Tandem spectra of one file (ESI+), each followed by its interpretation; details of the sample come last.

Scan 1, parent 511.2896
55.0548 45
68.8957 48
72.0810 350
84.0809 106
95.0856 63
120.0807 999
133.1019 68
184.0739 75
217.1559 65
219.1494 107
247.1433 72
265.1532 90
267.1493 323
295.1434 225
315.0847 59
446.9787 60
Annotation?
Ion C28H39N4O5+, likely [M+H]+ of C28H38N4O5; structure open. Class: Polypeptides. Estimated probability 0.97. It comes off at 260 s.
Peak formulas, by exact mass: 55.0548: C4H7+; 72.0810: C4H10N+; 84.0809: C5H10N+; 95.0856: C7H11+; 120.0807: C8H10N+; 133.1019: C10H13+; 219.1494: C13H19N2O+; 247.1433: C14H19N2O2+; 267.1493: C17H19N2O+; 295.1434: C18H19N2O2+
Candidates for C28H38N4O5 [M+H]+, with the chance of each: CC(C)C(NC(=O)C(NC(=O)C(Cc1ccccc1)NC(=O)C(N)Cc1ccccc1)C(C)C)C(=O)O (in silico), p=0.20; Bilaid A, CC(C)C(NC(=O)C(N)Cc1ccccc1)C(=O)NC(C(=O)NC(Cc1ccccc1)C(=O)O)C(C)C, p=0.04; not listed, p=0.76

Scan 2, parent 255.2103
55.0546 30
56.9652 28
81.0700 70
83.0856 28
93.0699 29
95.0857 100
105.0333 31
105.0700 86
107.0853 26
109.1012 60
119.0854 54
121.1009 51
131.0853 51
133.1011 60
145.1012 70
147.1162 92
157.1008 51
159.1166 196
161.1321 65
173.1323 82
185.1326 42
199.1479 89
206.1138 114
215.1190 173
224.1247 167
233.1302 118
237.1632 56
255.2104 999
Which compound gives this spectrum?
Ion formula C19H27+; adduct and structure open. Estimated probability 0.96. It comes off at 271 s.
Peak formulas, by exact mass: 55.0546: C4H7+; 81.0700: C6H9+; 83.0856: C6H11+; 93.0699: C7H9+; 95.0857: C7H11+; 105.0700: C8H9+; 107.0853: C8H11+; 109.1012: C8H13+; 119.0854: C9H11+; 121.1009: C9H13+; 131.0853: C10H11+; 133.1011: C10H13+; 145.1012: C11H13+; 147.1162: C11H15+; 157.1008: C12H13+ (loss of C7H14); 159.1166: C12H15+ (loss of C7H12); 161.1321: C12H17+ (loss of C7H10); 173.1323: C13H17+ (loss of C6H10); 185.1326: C14H17+ (loss of C5H10); 199.1479: C15H19+ (loss of C4H8); 255.2104: C19H27+ precursor
Candidates, with the chance of each: Androsterone, CC12CCC3C(CCC4CC(O)CCC43C)C1CCC2=O as [M+H-2H2O]+, p=0.17; CC12CCCC1C1=CC=C3C=CCCC3(C)C1CC2 as [M+H]+, p=0.16; not listed, p=0.67

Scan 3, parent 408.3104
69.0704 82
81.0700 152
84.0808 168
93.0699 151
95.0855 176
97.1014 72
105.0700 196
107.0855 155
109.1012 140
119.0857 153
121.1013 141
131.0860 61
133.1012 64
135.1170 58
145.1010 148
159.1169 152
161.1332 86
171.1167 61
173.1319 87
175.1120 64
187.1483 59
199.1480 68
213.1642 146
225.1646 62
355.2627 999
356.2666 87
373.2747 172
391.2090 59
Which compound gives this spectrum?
Ion formula C24H42NO4+; adduct and structure open. Class: Steroids and steroid derivatives. Estimated probability 1.00. It comes off at 258 s.
Peak formulas, by exact mass: 69.0704: C5H9+; 81.0700: C6H9+; 93.0699: C7H9+; 95.0855: C7H11+; 97.1014: C7H13+; 105.0700: C8H9+; 107.0855: C8H11+; 109.1012: C8H13+; 119.0857: C9H11+; 121.1013: C9H13+; 131.0860: C10H11+; 133.1012: C10H13+; 135.1170: C10H15+; 145.1010: C11H13+; 159.1169: C12H15+; 161.1332: C12H17+; 171.1167: C13H15+; 173.1319: C13H17+; 175.1120: C12H15O+; 187.1483: C14H19+; 199.1480: C15H19+; 213.1642: C16H21+; 355.2627: C24H35O2+ (loss of 2 H2O + NH3); 373.2747: C24H37O3+ (loss of H2O + NH3)

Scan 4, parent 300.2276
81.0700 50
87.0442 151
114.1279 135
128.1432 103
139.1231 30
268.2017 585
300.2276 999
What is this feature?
Best formula C15H29N3O3 as [M+H]+; not identified further. It comes off at 246 s.
Peak formulas, by exact mass: 81.0700: C6H9+; 87.0442: C4H7O2+; 114.1279: C7H16N+; 128.1432: C8H18N+; 139.1231: C8H15N2+; 268.2017: C14H26N3O2+ (loss of CH4O); 300.2276: C15H30N3O3+ precursor

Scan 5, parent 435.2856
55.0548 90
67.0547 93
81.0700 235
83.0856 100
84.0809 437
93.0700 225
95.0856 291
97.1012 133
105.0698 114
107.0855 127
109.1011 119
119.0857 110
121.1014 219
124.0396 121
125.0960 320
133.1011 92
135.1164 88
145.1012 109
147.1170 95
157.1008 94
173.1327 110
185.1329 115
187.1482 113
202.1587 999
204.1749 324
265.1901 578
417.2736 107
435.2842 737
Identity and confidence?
Best formula C24H38N2O5 as [M+H]+; not identified further. It comes off at 261 s.
Peak formulas, by exact mass: 55.0548: C4H7+; 67.0547: C5H7+; 81.0700: C6H9+; 83.0856: C6H11+; 84.0809: C5H10N+; 93.0700: C7H9+; 95.0856: C7H11+; 97.1012: C7H13+; 105.0698: C8H9+; 107.0855: C8H11+; 109.1011: C8H13+; 119.0857: C9H11+; 121.1014: C9H13+; 124.0396: C6H6NO2+; 125.0960: C8H13O+; 133.1011: C10H13+; 135.1164: C10H15+; 145.1012: C11H13+; 147.1170: C11H15+; 157.1008: C12H13+; 173.1327: C13H17+; 185.1329: C14H17+; 187.1482: C14H19+; 202.1587: C14H20N+; 204.1749: C14H22N+; 265.1901: C15H25N2O2+; 417.2736: C24H37N2O4+ (loss of H2O); 435.2842: C24H39N2O5+ precursor

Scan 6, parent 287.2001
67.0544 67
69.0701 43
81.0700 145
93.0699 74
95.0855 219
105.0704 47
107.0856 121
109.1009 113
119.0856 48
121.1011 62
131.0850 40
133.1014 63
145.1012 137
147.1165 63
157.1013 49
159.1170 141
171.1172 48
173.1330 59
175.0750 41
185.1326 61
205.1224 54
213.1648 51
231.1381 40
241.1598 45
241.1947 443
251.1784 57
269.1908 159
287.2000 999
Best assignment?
Ion formula C19H27O2+; adduct and structure open. Estimated probability 1.00. It comes off at 261 s.
Peak formulas, by exact mass: 67.0544: C5H7+; 69.0701: C5H9+; 81.0700: C6H9+; 93.0699: C7H9+; 95.0855: C7H11+; 105.0704: C8H9+; 107.0856: C8H11+; 109.1009: C8H13+; 119.0856: C9H11+; 121.1011: C9H13+; 131.0850: C10H11+; 133.1014: C10H13+; 145.1012: C11H13+; 147.1165: C11H15+; 157.1013: C12H13+; 159.1170: C12H15+; 171.1172: C13H15+; 173.1330: C13H17+; 175.0750: C11H11O2+; 185.1326: C14H17+; 205.1224: C13H17O2+ (loss of C6H10); 213.1648: C16H21+ (loss of C3H6O2); 231.1381: C15H19O2+ (loss of C4H8); 241.1598: C17H21O+ (loss of C2H6O); 241.1947: C18H25+ (loss of CH2O2); 251.1784: C19H23+ (loss of 2 H2O); 269.1908: C19H25O+ (loss of H2O); 287.2000: C19H27O2+ precursor

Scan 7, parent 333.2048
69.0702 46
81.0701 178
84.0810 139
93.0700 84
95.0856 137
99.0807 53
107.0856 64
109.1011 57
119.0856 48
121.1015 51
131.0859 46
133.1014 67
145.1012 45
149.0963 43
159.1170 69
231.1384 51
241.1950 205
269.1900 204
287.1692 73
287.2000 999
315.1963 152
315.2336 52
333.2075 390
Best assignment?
Formula only (level 4): ion C20H29O4+; adduct uncertain. It comes off at 246 s.
Peak formulas, by exact mass: 69.0702: C5H9+; 81.0701: C6H9+; 93.0700: C7H9+; 95.0856: C7H11+; 99.0807: C6H11O+; 107.0856: C8H11+; 109.1011: C8H13+; 119.0856: C9H11+; 121.1015: C9H13+; 131.0859: C10H11+; 133.1014: C10H13+; 145.1012: C11H13+; 149.0963: C10H13O+; 159.1170: C12H15+; 231.1384: C15H19O2+; 241.1950: C18H25+ (loss of C2H4O4); 269.1900: C19H25O+ (loss of CH2O2 + H2O); 287.2000: C19H27O2+ (loss of CH2O2); 315.1963: C20H27O3+ (loss of H2O); 333.2075: C20H29O4+ precursor

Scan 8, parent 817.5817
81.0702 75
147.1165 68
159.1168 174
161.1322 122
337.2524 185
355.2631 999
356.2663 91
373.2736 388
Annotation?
Ion formula C48H81O10+; adduct and structure open. Class: Steroids and steroid derivatives. Estimated probability 1.00. It comes off at 272 s.
Peak formulas, by exact mass: 81.0702: C6H9+; 147.1165: C11H15+; 159.1168: C12H15+; 161.1322: C12H17+; 337.2524: C24H33O+; 355.2631: C24H35O2+; 373.2736: C24H37O3+
Candidates for C24H40O5 [2M+H]+, with the chance of each: Muricholic acid, CC(CCC(=O)O)C1CCC2C3C(O)C(O)C4CC(O)CCC4(C)C3CCC12C, p=0.30; not listed, p=0.70

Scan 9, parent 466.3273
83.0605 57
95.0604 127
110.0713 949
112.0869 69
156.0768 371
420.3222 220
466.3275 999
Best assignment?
Ion formula C25H44N3O5+; adduct and structure open. Estimated probability 0.99. It comes off at 268 s.
Peak formulas, by exact mass: 83.0605: C4H7N2+; 95.0604: C5H7N2+; 110.0713: C5H8N3+; 112.0869: C5H10N3+; 156.0768: C6H10N3O2+; 420.3222: C24H42N3O3+ (loss of CH2O2); 466.3275: C25H44N3O5+ precursor

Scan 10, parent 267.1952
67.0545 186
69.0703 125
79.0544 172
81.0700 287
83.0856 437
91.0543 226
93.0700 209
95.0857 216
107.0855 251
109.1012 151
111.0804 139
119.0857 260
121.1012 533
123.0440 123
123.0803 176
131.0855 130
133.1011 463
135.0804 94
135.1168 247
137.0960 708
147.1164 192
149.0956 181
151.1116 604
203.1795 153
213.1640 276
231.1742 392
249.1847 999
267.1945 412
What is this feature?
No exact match. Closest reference: FA 18:2;O3 ([M+H-2H2O]+ 293.2111), shifted by -26.0157 (-C2H2). Ion formula C16H27O3+. The link is tentative. It comes off at 266 s.
Peak formulas, by exact mass: 67.0545: C5H7+; 69.0703: C5H9+; 79.0544: C6H7+; 81.0700: C6H9+; 83.0856: C6H11+; 91.0543: C7H7+; 93.0700: C7H9+; 95.0857: C7H11+; 107.0855: C8H11+; 109.1012: C8H13+; 111.0804: C7H11O+; 119.0857: C9H11+; 121.1012: C9H13+; 123.0803: C8H11O+; 131.0855: C10H11+; 133.1011: C10H13+; 135.0804: C9H11O+; 135.1168: C10H15+; 137.0960: C9H13O+; 147.1164: C11H15+; 149.0956: C10H13O+; 151.1116: C10H15O+; 203.1795: C15H23+ (loss of CH2O2 + H2O); 213.1640: C16H21+ (loss of 3 H2O); 231.1742: C16H23O+ (loss of 2 H2O); 249.1847: C16H25O2+ (loss of H2O); 267.1945: C16H27O3+ precursor

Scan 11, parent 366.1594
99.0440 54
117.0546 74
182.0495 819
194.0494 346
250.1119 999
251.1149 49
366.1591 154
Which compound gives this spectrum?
Ion C16H24N5O3S+, likely [M+H]+ of C16H23N5O3S; structure open. Class: Purine nucleosides. Estimated probability 0.95. It comes off at 264 s.
Peak formulas, by exact mass: 99.0440: C5H7O2+; 117.0546: C5H9O3+; 182.0495: C6H8N5S+; 194.0494: C7H8N5S+; 250.1119: C11H16N5S+; 366.1591: C16H24N5O3S+ precursor
Candidates for C16H23N5O3S [M+H]+, with the chance of each: CSc1nc(NCC=C(C)C)c2ncn(C3CC(O)C(CO)O3)c2n1 (in silico), p=0.19; not listed, p=0.81

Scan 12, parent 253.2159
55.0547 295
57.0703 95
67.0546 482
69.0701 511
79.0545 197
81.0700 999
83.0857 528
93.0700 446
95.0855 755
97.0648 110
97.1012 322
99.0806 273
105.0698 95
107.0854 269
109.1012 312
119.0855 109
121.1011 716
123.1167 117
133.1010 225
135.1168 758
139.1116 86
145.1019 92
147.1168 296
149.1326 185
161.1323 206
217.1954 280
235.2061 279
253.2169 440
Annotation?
Ion formula C16H29O2+; adduct and structure open. Estimated probability 1.00. It comes off at 273 s.
Peak formulas, by exact mass: 55.0547: C4H7+; 57.0703: C4H9+; 67.0546: C5H7+; 69.0701: C5H9+; 79.0545: C6H7+; 81.0700: C6H9+; 83.0857: C6H11+; 93.0700: C7H9+; 95.0855: C7H11+; 97.0648: C6H9O+; 97.1012: C7H13+; 99.0806: C6H11O+; 105.0698: C8H9+; 107.0854: C8H11+; 109.1012: C8H13+; 119.0855: C9H11+; 121.1011: C9H13+; 123.1167: C9H15+; 133.1010: C10H13+; 135.1168: C10H15+; 139.1116: C9H15O+; 149.1326: C11H17+; 217.1954: C16H25+ (loss of 2 H2O); 235.2061: C16H27O+ (loss of H2O); 253.2169: C16H29O2+ precursor

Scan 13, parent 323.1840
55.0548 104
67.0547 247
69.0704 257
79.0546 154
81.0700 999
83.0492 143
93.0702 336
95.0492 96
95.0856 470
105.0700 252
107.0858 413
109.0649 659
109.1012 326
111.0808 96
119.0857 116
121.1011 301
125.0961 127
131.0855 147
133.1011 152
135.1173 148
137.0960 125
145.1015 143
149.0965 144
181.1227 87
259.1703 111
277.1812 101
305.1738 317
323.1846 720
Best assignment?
Ion formula C18H27O5+; adduct and structure open. Estimated probability 0.98. It comes off at 248 s.
Peak formulas, by exact mass: 55.0548: C4H7+; 67.0547: C5H7+; 69.0704: C5H9+; 79.0546: C6H7+; 81.0700: C6H9+; 83.0492: C5H7O+; 93.0702: C7H9+; 95.0492: C6H7O+; 95.0856: C7H11+; 105.0700: C8H9+; 107.0858: C8H11+; 109.0649: C7H9O+; 109.1012: C8H13+; 111.0808: C7H11O+; 119.0857: C9H11+; 121.1011: C9H13+; 125.0961: C8H13O+; 131.0855: C10H11+; 133.1011: C10H13+; 135.1173: C10H15+; 137.0960: C9H13O+; 145.1015: C11H13+; 149.0965: C10H13O+; 181.1227: C11H17O2+; 259.1703: C17H23O2+ (loss of CH2O2 + H2O); 305.1738: C18H25O4+ (loss of H2O); 323.1846: C18H27O5+ precursor

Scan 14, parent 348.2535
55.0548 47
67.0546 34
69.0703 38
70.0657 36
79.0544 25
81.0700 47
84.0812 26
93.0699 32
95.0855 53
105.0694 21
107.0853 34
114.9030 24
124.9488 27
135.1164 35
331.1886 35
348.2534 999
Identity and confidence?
Ion formula C21H34NO3+; adduct and structure open. Estimated probability 0.99. It comes off at 262 s.
Peak formulas, by exact mass: 55.0548: C4H7+; 67.0546: C5H7+; 69.0703: C5H9+; 70.0657: C4H8N+; 79.0544: C6H7+; 81.0700: C6H9+; 84.0812: C5H10N+; 93.0699: C7H9+; 95.0855: C7H11+; 105.0694: C8H9+; 107.0853: C8H11+; 135.1164: C10H15+; 348.2534: C21H34NO3+ precursor
Candidates for C21H30O3 [M+NH4]+, with the chance of each: Bezisterim, C#CC1(O)CCC2C3C(O)C=C4CC(O)CCC4(C)C3CCC21C, p=0.25; Totarol-19-Carboxylic Acid, Methyl Ester, COC(=O)C1(C)CCCC2(C)c3ccc(O)c(C(C)C)c3CCC12, p=0.04; not listed, p=0.71

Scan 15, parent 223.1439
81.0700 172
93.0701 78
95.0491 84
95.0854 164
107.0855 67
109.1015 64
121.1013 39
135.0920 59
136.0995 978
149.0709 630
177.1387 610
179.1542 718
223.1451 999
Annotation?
Ion formula C12H19N2O2+; adduct and structure open. Estimated probability 1.00. It comes off at 243 s.
Peak formulas, by exact mass: 81.0700: C6H9+; 93.0701: C7H9+; 95.0491: C6H7O+; 95.0854: C7H11+; 107.0855: C8H11+; 109.1015: C8H13+; 121.1013: C9H13+; 135.0920: C8H11N2+ (loss of C4H8O2); 136.0995: C8H12N2+•; 149.0709: C8H9N2O+ (loss of C4H10O); 177.1387: C11H17N2+ (loss of CH2O2); 179.1542: C11H19N2+ (loss of CO2); 223.1451: C12H19N2O2+ precursor

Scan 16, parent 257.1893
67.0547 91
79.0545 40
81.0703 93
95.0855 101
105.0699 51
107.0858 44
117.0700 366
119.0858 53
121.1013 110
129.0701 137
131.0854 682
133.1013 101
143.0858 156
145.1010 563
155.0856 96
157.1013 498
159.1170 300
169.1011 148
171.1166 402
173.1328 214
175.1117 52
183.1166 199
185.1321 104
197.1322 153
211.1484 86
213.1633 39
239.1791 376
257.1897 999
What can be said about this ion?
Ion formula C18H25O+; adduct and structure open. Estimated probability 1.00. It comes off at 257 s.
Peak formulas, by exact mass: 67.0547: C5H7+; 79.0545: C6H7+; 81.0703: C6H9+; 95.0855: C7H11+; 105.0699: C8H9+; 107.0858: C8H11+; 117.0700: C9H9+; 119.0858: C9H11+; 121.1013: C9H13+; 129.0701: C10H9+; 131.0854: C10H11+; 133.1013: C10H13+; 143.0858: C11H11+; 145.1010: C11H13+; 155.0856: C12H11+; 157.1013: C12H13+; 159.1170: C12H15+ (loss of C6H10O); 169.1011: C13H13+ (loss of C5H12O); 171.1166: C13H15+ (loss of C5H10O); 173.1328: C13H17+ (loss of C5H8O); 175.1117: C12H15O+ (loss of C6H10); 183.1166: C14H15+ (loss of C4H10O); 185.1321: C14H17+ (loss of C4H8O); 197.1322: C15H17+ (loss of C3H8O); 211.1484: C16H19+ (loss of C2H6O); 213.1633: C16H21+ (loss of C2H4O); 239.1791: C18H23+ (loss of H2O); 257.1897: C18H25O+ precursor

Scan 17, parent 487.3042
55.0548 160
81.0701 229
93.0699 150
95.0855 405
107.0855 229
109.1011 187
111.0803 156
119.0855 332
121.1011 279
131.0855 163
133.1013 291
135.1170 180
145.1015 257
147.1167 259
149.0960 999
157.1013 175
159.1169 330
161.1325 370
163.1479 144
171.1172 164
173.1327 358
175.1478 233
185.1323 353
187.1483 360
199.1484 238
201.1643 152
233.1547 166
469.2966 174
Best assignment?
Ion formula C29H43O6+; adduct and structure open. Estimated probability 1.00. It comes off at 274 s.
Peak formulas, by exact mass: 55.0548: C4H7+; 81.0701: C6H9+; 93.0699: C7H9+; 95.0855: C7H11+; 107.0855: C8H11+; 109.1011: C8H13+; 111.0803: C7H11O+; 119.0855: C9H11+; 121.1011: C9H13+; 131.0855: C10H11+; 133.1013: C10H13+; 135.1170: C10H15+; 145.1015: C11H13+; 147.1167: C11H15+; 149.0960: C10H13O+; 157.1013: C12H13+; 159.1169: C12H15+; 161.1325: C12H17+; 163.1479: C12H19+; 171.1172: C13H15+; 173.1327: C13H17+; 175.1478: C13H19+; 185.1323: C14H17+; 187.1483: C14H19+; 199.1484: C15H19+; 201.1643: C15H21+; 233.1547: C15H21O2+; 469.2966: C29H41O5+ (loss of H2O)

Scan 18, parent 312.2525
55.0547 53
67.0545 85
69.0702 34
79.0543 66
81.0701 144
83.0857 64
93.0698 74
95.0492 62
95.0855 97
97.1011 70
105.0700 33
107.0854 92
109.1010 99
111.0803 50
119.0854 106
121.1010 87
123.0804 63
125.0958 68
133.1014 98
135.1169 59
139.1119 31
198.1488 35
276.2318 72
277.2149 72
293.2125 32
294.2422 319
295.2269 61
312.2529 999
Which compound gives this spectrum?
Ion formula C18H34NO3+; adduct and structure open. Estimated probability 0.97. It comes off at 264 s.
Peak formulas, by exact mass: 55.0547: C4H7+; 67.0545: C5H7+; 69.0702: C5H9+; 79.0543: C6H7+; 81.0701: C6H9+; 83.0857: C6H11+; 93.0698: C7H9+; 95.0492: C6H7O+; 95.0855: C7H11+; 97.1011: C7H13+; 105.0700: C8H9+; 107.0854: C8H11+; 109.1010: C8H13+; 111.0803: C7H11O+; 119.0854: C9H11+; 121.1010: C9H13+; 123.0804: C8H11O+; 125.0958: C8H13O+; 133.1014: C10H13+; 135.1169: C10H15+; 139.1119: C9H15O+; 198.1488: C11H20NO2+; 276.2318: C18H30NO+ (loss of 2 H2O); 294.2422: C18H32NO2+ (loss of H2O); 295.2269: C18H31O3+ (loss of NH3); 312.2529: C18H34NO3+ precursor

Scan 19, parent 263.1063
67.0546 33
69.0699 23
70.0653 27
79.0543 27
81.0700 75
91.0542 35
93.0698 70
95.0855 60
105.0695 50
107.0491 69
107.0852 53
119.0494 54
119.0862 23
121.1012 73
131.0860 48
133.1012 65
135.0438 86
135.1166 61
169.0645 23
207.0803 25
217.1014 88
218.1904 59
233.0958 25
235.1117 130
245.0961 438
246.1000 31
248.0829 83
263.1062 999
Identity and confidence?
Ion formula C18H15O2+; adduct and structure open. Estimated probability 0.99. It comes off at 255 s.
Peak formulas, by exact mass: 67.0546: C5H7+; 79.0543: C6H7+; 81.0700: C6H9+; 91.0542: C7H7+; 93.0698: C7H9+; 105.0695: C8H9+; 107.0491: C7H7O+; 119.0494: C8H7O+; 131.0860: C10H11+; 135.0438: C8H7O2+; 169.0645: C12H9O+ (loss of C6H6O); 207.0803: C15H11O+ (loss of C3H4O); 217.1014: C17H13+ (loss of CH2O2); 233.0958: C17H13O+ (loss of CH2O); 235.1117: C17H15O+ (loss of CO); 245.0961: C18H13O+ (loss of H2O); 248.0829: C17H12O2+•; 263.1062: C18H15O2+ precursor

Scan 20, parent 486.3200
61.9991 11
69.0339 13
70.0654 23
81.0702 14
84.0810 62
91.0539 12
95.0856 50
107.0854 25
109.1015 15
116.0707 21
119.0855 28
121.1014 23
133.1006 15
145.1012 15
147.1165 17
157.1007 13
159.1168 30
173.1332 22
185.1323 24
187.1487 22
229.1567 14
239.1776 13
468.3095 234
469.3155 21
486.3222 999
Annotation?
Ion formula probably C29H44NO5+. Estimated probability 0.65. It comes off at 239 s.
Peak formulas, by exact mass: 69.0339: C4H5O+; 70.0654: C4H8N+; 81.0702: C6H9+; 84.0810: C5H10N+; 91.0539: C7H7+; 95.0856: C7H11+; 107.0854: C8H11+; 109.1015: C8H13+; 116.0707: C5H10NO2+; 119.0855: C9H11+; 121.1014: C9H13+; 133.1006: C10H13+; 145.1012: C11H13+; 147.1165: C11H15+; 157.1007: C12H13+; 159.1168: C12H15+; 173.1332: C13H17+; 185.1323: C14H17+; 187.1487: C14H19+; 468.3095: C29H42NO4+ (loss of H2O); 486.3222: C29H44NO5+ precursor
Candidates for C29H43NO5 [M+H]+, with the chance of each: CC12CCC3C(CCC4(O)CC(O)CCC34C=NC3CCCCC3)C1(O)CCC2C1=CC(=O)OC1, p=0.29; CC1CC(=O)C2CC(O)C3C(C)(CC45OC(=O)CC3(C)C4(C)CCC34CC(C)CC(CN35)O4)C2C1, p=0.09; not listed, p=0.62

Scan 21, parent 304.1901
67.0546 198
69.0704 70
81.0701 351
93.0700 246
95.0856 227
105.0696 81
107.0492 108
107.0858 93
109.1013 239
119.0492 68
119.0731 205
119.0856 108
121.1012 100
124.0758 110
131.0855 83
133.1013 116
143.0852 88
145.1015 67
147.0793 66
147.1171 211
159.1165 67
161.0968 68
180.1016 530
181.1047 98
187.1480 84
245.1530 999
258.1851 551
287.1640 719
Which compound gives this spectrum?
Ion formula probably C18H26NO3+. Possibly formed in the source. Estimated probability 0.83. It comes off at 253 s.
Peak formulas, by exact mass: 67.0546: C5H7+; 69.0704: C5H9+; 81.0701: C6H9+; 93.0700: C7H9+; 95.0856: C7H11+; 105.0696: C8H9+; 107.0492: C7H7O+; 107.0858: C8H11+; 109.1013: C8H13+; 119.0492: C8H7O+; 119.0731: C8H9N+•; 119.0856: C9H11+; 121.1012: C9H13+; 124.0758: C7H10NO+; 131.0855: C10H11+; 133.1013: C10H13+; 143.0852: C11H11+; 145.1015: C11H13+; 147.1171: C11H15+; 159.1165: C12H15+; 161.0968: C11H13O+; 180.1016: C10H14NO2+; 187.1480: C14H19+; 245.1530: C16H21O2+ (loss of C2H5NO); 258.1851: C17H24NO+ (loss of CH2O2); 287.1640: C18H23O3+ (loss of NH3)

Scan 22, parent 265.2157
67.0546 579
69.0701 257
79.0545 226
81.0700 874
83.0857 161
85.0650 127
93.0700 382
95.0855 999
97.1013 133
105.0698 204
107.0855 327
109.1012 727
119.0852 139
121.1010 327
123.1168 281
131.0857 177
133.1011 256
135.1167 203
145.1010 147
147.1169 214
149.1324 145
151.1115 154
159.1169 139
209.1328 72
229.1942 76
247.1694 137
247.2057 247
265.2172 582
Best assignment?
Ion formula C17H29O2+; adduct and structure open. Class: Fatty Acyls. Estimated probability 1.00. It comes off at 257 s.
Peak formulas, by exact mass: 67.0546: C5H7+; 69.0701: C5H9+; 79.0545: C6H7+; 81.0700: C6H9+; 83.0857: C6H11+; 85.0650: C5H9O+; 93.0700: C7H9+; 95.0855: C7H11+; 97.1013: C7H13+; 105.0698: C8H9+; 107.0855: C8H11+; 109.1012: C8H13+; 119.0852: C9H11+; 121.1010: C9H13+; 123.1168: C9H15+; 131.0857: C10H11+; 133.1011: C10H13+; 135.1167: C10H15+; 145.1010: C11H13+; 147.1169: C11H15+; 149.1324: C11H17+; 151.1115: C10H15O+; 229.1942: C17H25+ (loss of 2 H2O); 247.2057: C17H27O+ (loss of H2O); 265.2172: C17H29O2+ precursor

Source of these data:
Organism: Mus musculus
Acquired on: Q Exactive
Preparation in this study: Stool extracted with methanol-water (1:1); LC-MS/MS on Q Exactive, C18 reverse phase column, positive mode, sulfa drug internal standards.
Treatment: MV
Latitude and longitude as deposited: 42.06 N, 87.67 W
Material: stool
Time: necropsy
Extract: methanol-water (1:1)
Method: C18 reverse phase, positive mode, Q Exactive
Sleep: sleep deprivation
Strain: C57BL/6N
Data set: ONR Primary - Stool
Tags: sleep, GNPS, ONR, Stool, Metabolomics
MassIVE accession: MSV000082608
